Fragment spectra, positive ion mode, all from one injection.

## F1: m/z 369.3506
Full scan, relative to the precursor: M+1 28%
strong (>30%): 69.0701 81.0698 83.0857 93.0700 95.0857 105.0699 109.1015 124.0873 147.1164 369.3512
Ion formula C27H45+; adduct and structure open. Class: Steroids and steroid derivatives. Retention 14.4 min. Collision energy 40.
Structure candidates, most likely first: Cholestan-3-One, CC(C)CCCC(C)C1CCC2C3CCC4CC(=O)CCC4(C)C3CCC12C as [M+H-H2O]+, p=0.18; 5-beta-cholestan-3-beta,6-beta-diol, CC(C)CCCC(C)C1CCC2C3CC(O)C4CC(O)CCC4(C)C3CCC12C as [M+H-2H2O]+, p=0.07; 5beta-cholestane-3alpha,7alpha-diol, CC(C)CCCC(C)C1CCC2C3C(O)CC4CC(O)CCC4(C)C3CCC12C as [M+H-2H2O]+, p=0.06; 5alpha-Hydroxycholesterol, CC(C)CCCC(C)C1CCC2C3CCC4(O)CC(O)CCC4(C)C3CCC12C as [M+H-2H2O]+, p=0.06; CC(C)CCCC(C)C1CCC2C3CCC4CC(O)CC(O)C4(C)C3CCC12C as [M+H-2H2O]+, p=0.05; something else, p=0.58
Assigned peaks: 69.0701 = C5H9+; 81.0698 = C6H9+; 83.0857 = C6H11+; 93.0700 = C7H9+; 95.0857 = C7H11+; 105.0699 = C8H9+; 109.1015 = C8H13+; 147.1164 = C11H15+; 369.3512 = C27H45+ precursor

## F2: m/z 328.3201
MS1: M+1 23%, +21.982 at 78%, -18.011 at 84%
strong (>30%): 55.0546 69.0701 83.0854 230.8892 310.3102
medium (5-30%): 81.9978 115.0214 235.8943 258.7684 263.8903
Ion formula C20H42NO2+; adduct and structure open. Retention 14.4 min. Collision energy 40.
Structure candidates for C20H41NO2 [M+H]+, most likely first: 18-(dimethylamino)octadecanoic acid, CN(C)CCCCCCCCCCCCCCCCCC(=O)O, p=0.17; 2-aminoicosanoic acid, CCCCCCCCCCCCCCCCCCC(N)C(=O)O, p=0.13; something else, p=0.70
Assigned peaks: 55.0546 = C4H7+; 69.0701 = C5H9+; 83.0854 = C6H11+; 310.3102 = C20H40NO+

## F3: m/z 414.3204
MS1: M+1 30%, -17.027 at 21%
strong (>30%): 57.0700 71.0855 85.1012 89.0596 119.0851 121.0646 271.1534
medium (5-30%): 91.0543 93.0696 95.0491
Ion formula C23H44NO5+; adduct and structure open. Retention 14.4 min. Collision energy 40.
Assigned peaks: 57.0700 = C4H9+; 71.0855 = C5H11+; 85.1012 = C6H13+; 91.0543 = C7H7+; 93.0696 = C7H9+; 95.0491 = C6H7O+; 119.0851 = C9H11+; 121.0646 = C8H9O+; 271.1534 = C14H23O5+

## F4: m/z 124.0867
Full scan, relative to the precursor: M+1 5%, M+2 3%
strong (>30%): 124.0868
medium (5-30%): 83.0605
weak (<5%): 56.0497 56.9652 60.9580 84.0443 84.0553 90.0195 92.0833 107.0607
Ion formula C6H10N3+; adduct and structure open. Retention 14.5 min. Collision energy 40.
Assigned peaks: 56.0497 = C3H6N+; 83.0605 = C4H7N2+; 84.0553 = C3H6N3+; 107.0607 = C6H7N2+; 124.0868 = C6H10N3+ precursor

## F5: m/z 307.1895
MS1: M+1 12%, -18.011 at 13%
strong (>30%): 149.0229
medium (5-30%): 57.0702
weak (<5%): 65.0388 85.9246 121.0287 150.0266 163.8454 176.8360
Ion formula C18H27O4+; adduct and structure open. Retention 14.5 min. Collision energy 40.
Assigned peaks: 57.0702 = C4H9+; 65.0388 = C5H5+; 121.0287 = C7H5O2+; 149.0229 = C8H5O3+

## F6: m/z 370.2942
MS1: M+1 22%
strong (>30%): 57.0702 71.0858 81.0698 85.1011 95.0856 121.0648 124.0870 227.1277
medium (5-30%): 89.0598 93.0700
C21H40NO4+; most likely C21H36O4 as [M+NH4]+. No structure assigned. Retention 14.5 min. Collision energy 40.
Structure candidates for C21H36O4 [M+NH4]+, most likely first: 2-[2-[2-(4-nonylphenoxy)ethoxy]ethoxy]ethanol, CCCCCCCCCc1ccc(OCCOCCOCCO)cc1, p=0.06; CCCCCCC(C)(C)c1ccc(OCCOCCOCCO)cc1, p=0.04; something else, p=0.90
Assigned peaks: 57.0702 = C4H9+; 71.0858 = C5H11+; 81.0698 = C6H9+; 85.1011 = C6H13+; 93.0700 = C7H9+; 95.0856 = C7H11+; 121.0648 = C8H9O+; 227.1277 = C12H19O4+

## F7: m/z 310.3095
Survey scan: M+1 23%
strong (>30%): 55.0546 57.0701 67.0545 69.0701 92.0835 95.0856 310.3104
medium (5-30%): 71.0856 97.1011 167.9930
Ion formula C20H40NO+; adduct and structure open. Retention 14.5 min. Collision energy 40.
Assigned peaks: 55.0546 = C4H7+; 57.0701 = C4H9+; 67.0545 = C5H7+; 69.0701 = C5H9+; 71.0856 = C5H11+; 95.0856 = C7H11+; 97.1011 = C7H13+; 310.3104 = C20H40NO+ precursor

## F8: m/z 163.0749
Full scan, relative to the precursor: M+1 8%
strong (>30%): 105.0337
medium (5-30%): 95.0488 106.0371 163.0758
Ion formula C10H11O2+; adduct and structure open. Retention 14.6 min. Collision energy 40.
Assigned peaks: 95.0488 = C6H7O+; 105.0337 = C7H5O+; 163.0758 = C10H11O2+ precursor

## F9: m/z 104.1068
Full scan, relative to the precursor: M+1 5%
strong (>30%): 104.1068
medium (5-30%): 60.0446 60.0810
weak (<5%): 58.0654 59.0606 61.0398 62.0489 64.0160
Ion formula C5H14NO+; adduct and structure open. Class: Organonitrogen compounds. Possibly formed in the source. Retention 14.6 min. Collision energy 40.
Assigned peaks: 58.0654 = C3H8N+; 60.0446 = C2H6NO+; 60.0810 = C3H10N+; 104.1068 = C5H14NO+ precursor

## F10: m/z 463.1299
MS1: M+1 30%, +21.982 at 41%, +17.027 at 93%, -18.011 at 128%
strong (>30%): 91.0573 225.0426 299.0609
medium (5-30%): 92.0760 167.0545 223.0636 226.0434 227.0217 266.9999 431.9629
Ion formula C23H22F3N2O3S+; adduct and structure open. Retention 14.7 min. Collision energy 40.
Assigned peaks: 91.0573 = C4H11S+; 167.0545 = C6H12FO2S+; 299.0609 = C16H13NO3S+•

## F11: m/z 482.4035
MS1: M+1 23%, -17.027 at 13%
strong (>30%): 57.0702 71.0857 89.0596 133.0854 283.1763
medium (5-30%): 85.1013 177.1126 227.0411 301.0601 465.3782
C25H56NO7+; most likely C25H52O7 as [M+NH4]+. No structure assigned. Class: Organooxygen compounds. Retention 14.7 min. Collision energy 40.
Structure candidates for C25H52O7 [M+NH4]+, most likely first: CCCCCCCCCCCCCOCCOCCOCCOCCOCCOCCO, p=0.30; CC(C)CCCCCCCCCCOCCOCCOCCOCCOCCOCCO, p=0.11; something else, p=0.59
Assigned peaks: 57.0702 = C4H9+; 71.0857 = C5H11+; 85.1013 = C6H13+; 465.3782 = C25H53O7+

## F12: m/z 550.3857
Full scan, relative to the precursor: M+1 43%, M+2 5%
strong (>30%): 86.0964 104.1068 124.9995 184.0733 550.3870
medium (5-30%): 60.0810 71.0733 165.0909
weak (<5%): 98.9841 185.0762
[M+H]+ of LPC 20:1, C28H56NO7P (rule-based lipid annotation). Retention 14.8 min. Collision energy 40.
Assigned peaks: 60.0810 = C3H10N+; 86.0964 = C5H12N+; 98.9841 = H4O4P+; 104.1068 = C5H14NO+; 124.9995 = C2H6O4P+; 165.0909 = C10H13O2+; 184.0733 = C5H15NO4P+; 550.3870 = C28H57NO7P+ precursor

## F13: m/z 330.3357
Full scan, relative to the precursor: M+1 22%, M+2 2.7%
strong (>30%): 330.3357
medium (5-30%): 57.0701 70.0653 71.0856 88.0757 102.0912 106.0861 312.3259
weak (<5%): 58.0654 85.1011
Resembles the [M+H]+ spectrum of Lauryldiethanolamine (CCCCCCCCCCCCN(CCO)CCO, m/z 274.2741); the precursor differs by +C4H8. That gives C20H43NO2 ([M+H]+). Suggests C4H8 more (longer chain). Retention 14.8 min. Collision energy 40.
Assigned peaks: 57.0701 = C4H9+; 58.0654 = C3H8N+; 70.0653 = C4H8N+; 71.0856 = C5H11+; 85.1011 = C6H13+; 88.0757 = C4H10NO+; 102.0912 = C5H12NO+; 106.0861 = C4H12NO2+; 312.3259 = C20H42NO+; 330.3357 = C20H44NO2+ precursor

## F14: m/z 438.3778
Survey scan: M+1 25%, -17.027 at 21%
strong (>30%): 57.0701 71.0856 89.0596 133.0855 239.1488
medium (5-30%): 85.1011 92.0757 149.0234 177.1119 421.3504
C23H52NO6+; most likely C23H48O6 as [M+NH4]+. No structure assigned. Retention 14.8 min. Collision energy 40.
Structure candidates for C23H48O6 [M+NH4]+, most likely first: 2-[2-[2-[2-(2-tridecoxyethoxy)ethoxy]ethoxy]ethoxy]ethanol, CCCCCCCCCCCCCOCCOCCOCCOCCOCCO, p=0.30; something else, p=0.70
Assigned peaks: 57.0701 = C4H9+; 71.0856 = C5H11+; 85.1011 = C6H13+; 239.1488 = C10H23O6+

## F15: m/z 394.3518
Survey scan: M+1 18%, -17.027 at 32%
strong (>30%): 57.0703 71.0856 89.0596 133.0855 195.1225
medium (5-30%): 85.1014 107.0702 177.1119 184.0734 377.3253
C21H48NO5+; most likely C21H44O5 as [M+NH4]+. No structure assigned. Retention 14.9 min. Collision energy 40.
Structure candidates for C21H44O5 [M+NH4]+, most likely first: 2-[2-[2-(2-tridecoxyethoxy)ethoxy]ethoxy]ethanol, CCCCCCCCCCCCCOCCOCCOCCOCCO, p=0.30; 2-[2-[2-[2-(11-methyldodecoxy)ethoxy]ethoxy]ethoxy]ethanol, CC(C)CCCCCCCCCCOCCOCCOCCOCCO, p=0.05; something else, p=0.65
Assigned peaks: 57.0703 = C4H9+; 71.0856 = C5H11+; 85.1014 = C6H13+; 107.0702 = C4H11O3+; 195.1225 = C8H19O5+; 377.3253 = C21H45O5+

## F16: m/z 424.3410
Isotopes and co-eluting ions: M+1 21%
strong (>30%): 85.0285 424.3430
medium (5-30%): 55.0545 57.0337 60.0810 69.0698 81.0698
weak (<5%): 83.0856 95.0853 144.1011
Ion formula C25H46NO4+; adduct and structure open. Class: Fatty Acyls. Retention 14.9 min. Collision energy 40.
Assigned peaks: 55.0545 = C4H7+; 57.0337 = C3H5O+; 60.0810 = C3H10N+; 69.0698 = C5H9+; 81.0698 = C6H9+; 85.0285 = C4H5O2+; 424.3430 = C25H46NO4+ precursor

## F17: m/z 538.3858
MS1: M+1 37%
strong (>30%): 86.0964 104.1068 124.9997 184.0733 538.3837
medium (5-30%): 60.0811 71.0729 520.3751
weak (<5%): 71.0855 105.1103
[M+H]+ of LPC 19:0, C27H56NO7P (rule-based lipid annotation). Retention 15.2 min. Collision energy 40.
Assigned peaks: 60.0811 = C3H10N+; 71.0855 = C5H11+; 86.0964 = C5H12N+; 104.1068 = C5H14NO+; 124.9997 = C2H6O4P+; 184.0733 = C5H15NO4P+; 520.3751 = C27H55NO6P+; 538.3837 = C27H57NO7P+ precursor

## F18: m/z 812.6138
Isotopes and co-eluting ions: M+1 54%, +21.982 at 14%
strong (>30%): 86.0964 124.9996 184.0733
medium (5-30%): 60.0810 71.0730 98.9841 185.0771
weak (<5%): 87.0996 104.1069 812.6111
Lipid: PC 38:3 (C46H86NO8P, [M+H]+). Retention 15.2 min. Collision energy 40.
Assigned peaks: 60.0810 = C3H10N+; 86.0964 = C5H12N+; 98.9841 = H4O4P+; 124.9996 = C2H6O4P+; 184.0733 = C5H15NO4P+; 812.6111 = C46H87NO8P+ precursor

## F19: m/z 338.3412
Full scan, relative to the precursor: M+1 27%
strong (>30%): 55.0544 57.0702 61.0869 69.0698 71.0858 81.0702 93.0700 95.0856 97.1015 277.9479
Ion formula C22H44NO+; adduct and structure open. Retention 15.2 min. Collision energy 40.
Assigned peaks: 55.0544 = C4H7+; 57.0702 = C4H9+; 69.0698 = C5H9+; 71.0858 = C5H11+; 81.0702 = C6H9+; 93.0700 = C7H9+; 95.0856 = C7H11+; 97.1015 = C7H13+

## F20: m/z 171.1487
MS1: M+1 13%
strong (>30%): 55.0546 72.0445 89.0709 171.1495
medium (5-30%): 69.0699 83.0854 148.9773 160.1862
C9H19N2O+; most likely C9H18N2O as [M+H]+. No structure assigned. Retention 15.3 min. Collision energy 40.
Structure candidates for C9H18N2O [M+H]+, most likely first: 3-Cyclohexyl-1,1-dimethylurea, CN(C)C(=O)NC1CCCCC1, p=0.28; something else, p=0.72
Assigned peaks: 55.0546 = C4H7+; 69.0699 = C5H9+; 72.0445 = C3H6NO+; 83.0854 = C6H11+; 89.0709 = C3H9N2O+; 171.1495 = C9H19N2O+ precursor

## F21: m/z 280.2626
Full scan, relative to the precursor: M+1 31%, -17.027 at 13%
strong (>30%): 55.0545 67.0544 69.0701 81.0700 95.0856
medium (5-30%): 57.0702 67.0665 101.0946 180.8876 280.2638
Ion formula C18H34NO+; adduct and structure open. Possibly formed in the source. Retention 15.3 min. Collision energy 40.
Assigned peaks: 55.0545 = C4H7+; 57.0702 = C4H9+; 67.0544 = C5H7+; 69.0701 = C5H9+; 81.0700 = C6H9+; 95.0856 = C7H11+; 280.2638 = C18H34NO+ precursor

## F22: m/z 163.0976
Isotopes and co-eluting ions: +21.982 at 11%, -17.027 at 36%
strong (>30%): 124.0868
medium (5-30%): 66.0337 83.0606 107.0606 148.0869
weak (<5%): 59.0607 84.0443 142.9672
Ion formula C8H11N4+; adduct and structure open. Retention 15.4 min. Collision energy 40.
Assigned peaks: 66.0337 = C4H4N+; 83.0606 = C4H7N2+; 107.0606 = C6H7N2+; 124.0868 = C6H10N3+

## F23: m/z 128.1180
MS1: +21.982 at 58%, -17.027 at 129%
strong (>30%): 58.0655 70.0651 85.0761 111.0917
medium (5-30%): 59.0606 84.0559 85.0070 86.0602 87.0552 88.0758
C6H14N3+; most likely C6H13N3 as [M+H]+. No structure assigned. Retention 15.4 min. Collision energy 40.
Structure candidates for C6H13N3 [M+H]+, most likely first: 2-(2-methyl-4,5-dihydroimidazol-1-yl)ethanamine, CC1=NCCN1CCN, p=0.23; (2-methyl-1,4,5,6-tetrahydropyrimidin-6-yl)methanamine, CC1=NCCC(CN)N1, p=0.06; 2,6-dimethyl-1,4,5,6-tetrahydropyrimidin-4-amine, CC1=NC(N)CC(C)N1, p=0.04; something else, p=0.67
Assigned peaks: 58.0655 = C3H8N+; 59.0606 = C2H7N2+; 70.0651 = C4H8N+; 84.0559 = C3H6N3+; 85.0761 = C4H9N2+; 111.0917 = C6H11N2+

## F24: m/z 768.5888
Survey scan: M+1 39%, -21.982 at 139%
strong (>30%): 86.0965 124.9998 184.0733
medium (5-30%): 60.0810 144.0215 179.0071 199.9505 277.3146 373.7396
Ion formula C44H83NO7P+; adduct and structure open. Retention 15.6 min. Collision energy 40.
Assigned peaks: 60.0810 = C3H10N+; 86.0965 = C5H12N+; 124.9998 = C2H6O4P+; 184.0733 = C5H15NO4P+

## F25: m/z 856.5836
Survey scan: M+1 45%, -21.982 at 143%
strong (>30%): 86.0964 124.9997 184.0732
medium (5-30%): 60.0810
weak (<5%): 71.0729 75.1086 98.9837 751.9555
[M+H]+ of PC 42:9, C50H82NO8P. Retention 15.7 min. Collision energy 40.
Assigned peaks: 60.0810 = C3H10N+; 86.0964 = C5H12N+; 124.9997 = C2H6O4P+; 184.0732 = C5H15NO4P+

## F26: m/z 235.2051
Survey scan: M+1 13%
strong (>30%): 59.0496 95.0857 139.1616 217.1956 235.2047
Ion formula C16H27O+; adduct and structure open. Retention 15.7 min. Collision energy 40.
Structure candidates, most likely first: C=C1C2CC(CC2C2CCCC(O)C2)C1(C)C as [M+H]+, p=0.24; 1,1-bis(2-bicyclo[2.2.1]heptanyl)ethanol, CC(O)(C1CC2CCC1C2)C1CC2CCC1C2 as [M+H]+, p=0.10; CC1CC(O)C2C3(C)CCC(CC12C)C(C)(C)O3 as [M+H-H2O]+, p=0.06; something else, p=0.60
Assigned peaks: 59.0496 = C3H7O+; 95.0857 = C7H11+; 217.1956 = C16H25+; 235.2047 = C16H27O+ precursor

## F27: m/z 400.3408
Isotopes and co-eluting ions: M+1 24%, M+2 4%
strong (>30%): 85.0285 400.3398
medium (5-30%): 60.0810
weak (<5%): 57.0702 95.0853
Ion formula C23H46NO4+; adduct and structure open. Class: Fatty Acyls. Retention 15.8 min. Collision energy 40.
Assigned peaks: 60.0810 = C3H10N+; 85.0285 = C4H5O2+; 400.3398 = C23H46NO4+ precursor

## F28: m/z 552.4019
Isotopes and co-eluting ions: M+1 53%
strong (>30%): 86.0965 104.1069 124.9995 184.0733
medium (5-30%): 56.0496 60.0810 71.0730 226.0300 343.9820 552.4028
Fragments are those of a lysophosphatidylcholine. Mass fits LPC 20:0, C28H58NO7P, as [M+H]+. Retention 15.9 min. Collision energy 40.
Assigned peaks: 56.0496 = C3H6N+; 60.0810 = C3H10N+; 86.0965 = C5H12N+; 104.1069 = C5H14NO+; 124.9995 = C2H6O4P+; 184.0733 = C5H15NO4P+; 552.4028 = C28H59NO7P+ precursor

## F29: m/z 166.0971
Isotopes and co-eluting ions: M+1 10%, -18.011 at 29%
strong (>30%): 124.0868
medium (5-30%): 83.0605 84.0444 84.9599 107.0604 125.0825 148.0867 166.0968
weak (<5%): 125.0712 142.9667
C8H12N3O+; most likely C8H11N3O as [M+H]+. No structure assigned. Retention 15.9 min. Collision energy 40.
Assigned peaks: 83.0605 = C4H7N2+; 84.0444 = C4H6NO+; 107.0604 = C6H7N2+; 124.0868 = C6H10N3+; 148.0867 = C8H10N3+; 166.0968 = C8H12N3O+ precursor

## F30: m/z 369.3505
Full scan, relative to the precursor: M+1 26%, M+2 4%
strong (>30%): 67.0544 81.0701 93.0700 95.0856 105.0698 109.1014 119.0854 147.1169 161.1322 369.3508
Ion formula C27H45+; adduct and structure open. Retention 15.9 min. Collision energy 40.
Assigned peaks: 67.0544 = C5H7+; 81.0701 = C6H9+; 93.0700 = C7H9+; 95.0856 = C7H11+; 105.0698 = C8H9+; 109.1014 = C8H13+; 119.0854 = C9H11+; 147.1169 = C11H15+; 161.1322 = C12H17+; 369.3508 = C27H45+ precursor

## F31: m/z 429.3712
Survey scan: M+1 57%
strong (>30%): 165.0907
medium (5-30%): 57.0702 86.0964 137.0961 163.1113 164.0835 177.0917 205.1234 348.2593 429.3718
Ion formula C29H49O2+; adduct and structure open. Class: Prenol lipids. Retention 15.9 min. Collision energy 40.
Structure candidates for C29H48O2 [M+H]+, most likely first: Cc1c(C)c2c(c(C)c1O)CCC(C)(CCCC(C)C=CCC(C)CCCC(C)C)O2, p=0.28; Cc1c(C)c2c(c(C)c1O)CCC(C)(CCCC(C)CCCC(C)CCC1CC1C)O2, p=0.03; something else, p=0.69
Assigned peaks: 57.0702 = C4H9+; 137.0961 = C9H13O+; 163.1113 = C11H15O+; 164.0835 = C10H12O2+•; 165.0907 = C10H13O2+; 177.0917 = C11H13O2+; 429.3718 = C29H49O2+ precursor

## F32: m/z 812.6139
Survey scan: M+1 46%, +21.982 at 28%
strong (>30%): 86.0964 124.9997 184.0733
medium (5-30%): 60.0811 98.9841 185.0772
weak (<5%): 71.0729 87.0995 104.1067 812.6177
PC 38:3, C46H86NO8P, [M+H]+; phosphatidylcholine by its class-specific fragments. Retention 15.9 min. Collision energy 40.
Assigned peaks: 60.0811 = C3H10N+; 86.0964 = C5H12N+; 98.9841 = H4O4P+; 104.1067 = C5H14NO+; 124.9997 = C2H6O4P+; 184.0733 = C5H15NO4P+; 812.6177 = C46H87NO8P+ precursor

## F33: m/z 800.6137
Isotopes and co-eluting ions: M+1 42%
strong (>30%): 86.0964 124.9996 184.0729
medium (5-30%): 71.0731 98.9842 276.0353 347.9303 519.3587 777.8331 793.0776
Ion formula C45H87NO8P+; adduct and structure open. Retention 16.0 min. Collision energy 40.
Assigned peaks: 86.0964 = C5H12N+; 98.9842 = H4O4P+; 124.9996 = C2H6O4P+; 184.0729 = C5H15NO4P+

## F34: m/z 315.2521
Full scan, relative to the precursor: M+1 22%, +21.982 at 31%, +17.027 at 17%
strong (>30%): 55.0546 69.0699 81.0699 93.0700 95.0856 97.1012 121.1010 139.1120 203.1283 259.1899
[M+H]+, C18H34O4, CCCCOC(=O)CCCCCCCCC(=O)OCCCC, Dibutyl sebacate [level 2]. Retention 16.0 min. Collision energy 40.
Assigned peaks: 55.0546 = C4H7+; 69.0699 = C5H9+; 81.0699 = C6H9+; 93.0700 = C7H9+; 95.0856 = C7H11+; 97.1012 = C7H13+; 121.1010 = C9H13+; 139.1120 = C9H15O+; 203.1283 = C10H19O4+; 259.1899 = C14H27O4+ (*OC(=O)CCCCCCCCC(=O)OCCCC)

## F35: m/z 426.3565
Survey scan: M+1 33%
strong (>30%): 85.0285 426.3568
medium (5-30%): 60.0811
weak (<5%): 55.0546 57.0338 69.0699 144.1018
Ion formula C25H48NO4+; adduct and structure open. Retention 16.0 min. Collision energy 40.
Assigned peaks: 57.0338 = C3H5O+; 60.0811 = C3H10N+; 85.0285 = C4H5O2+; 426.3568 = C25H48NO4+ precursor

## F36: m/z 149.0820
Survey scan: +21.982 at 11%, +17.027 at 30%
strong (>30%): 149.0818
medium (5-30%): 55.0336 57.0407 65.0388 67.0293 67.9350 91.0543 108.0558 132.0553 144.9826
Ion formula C7H9N4+; adduct and structure open. Retention 16.1 min. Collision energy 40.
Assigned peaks: 65.0388 = C5H5+; 67.0293 = C3H3N2+; 108.0558 = C5H6N3+; 132.0553 = C7H6N3+; 149.0818 = C7H9N4+ precursor

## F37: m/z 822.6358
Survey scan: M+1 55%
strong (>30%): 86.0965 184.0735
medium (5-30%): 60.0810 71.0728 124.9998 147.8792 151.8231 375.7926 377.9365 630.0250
[M+H]+ of PC O-40:5, C48H88NO7P (rule-based lipid annotation). Retention 16.2 min. Collision energy 40.
Assigned peaks: 60.0810 = C3H10N+; 86.0965 = C5H12N+; 124.9998 = C2H6O4P+; 184.0735 = C5H15NO4P+

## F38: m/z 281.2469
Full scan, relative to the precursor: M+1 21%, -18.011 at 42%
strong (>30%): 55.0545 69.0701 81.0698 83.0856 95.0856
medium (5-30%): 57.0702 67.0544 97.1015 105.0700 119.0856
Ion formula C18H33O2+; adduct and structure open. Retention 16.2 min. Collision energy 40.
Assigned peaks: 55.0545 = C4H7+; 57.0702 = C4H9+; 67.0544 = C5H7+; 69.0701 = C5H9+; 81.0698 = C6H9+; 83.0856 = C6H11+; 95.0856 = C7H11+; 97.1015 = C7H13+; 105.0700 = C8H9+; 119.0856 = C9H11+

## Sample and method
Organism: Canis lupus familiaris
Instrument: Thermo Q Exactive Orbitrap
Material: serum
Sample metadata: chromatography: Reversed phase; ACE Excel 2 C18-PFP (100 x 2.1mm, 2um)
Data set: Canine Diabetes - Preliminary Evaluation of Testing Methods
